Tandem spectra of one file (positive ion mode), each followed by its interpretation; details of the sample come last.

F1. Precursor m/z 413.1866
353.1627 999 C17H18FN8+
354.1648 197
355.1756 42
371.1711 42
413.1867 928 C19H22FN8O2+ precursor
-> C19H22FN8O2+ fits the precursor and fragments; [M+H]+ of C19H21FN8O2. Structure not assigned. tR 3.1 min.

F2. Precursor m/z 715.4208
339.1817 89
397.1916 135
399.2071 150
400.2107 43
401.2225 73
637.3872 40
655.3997 159 C33H49F2N10O2+
656.4029 67
713.4047 244
715.4198 999 C35H53F2N10O4+ precursor
-> C35H53F2N10O4+ fits the precursor and fragments; [M+H]+ of C35H52F2N10O4. Structure not assigned. tR 6.6 min.

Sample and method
Source: Sarcophyton glaucum
MS platform: maXis
This injection: latitude and longitude as deposited: 7.27 N, 134.53 E; extract: dichloromethane-methanol (1:1); material: soft coral tissue, dried; method: C18 reverse phase, ESI positive, maXis; genotype: clade F
Project: Sarcophyton coral samples from Palau
Repository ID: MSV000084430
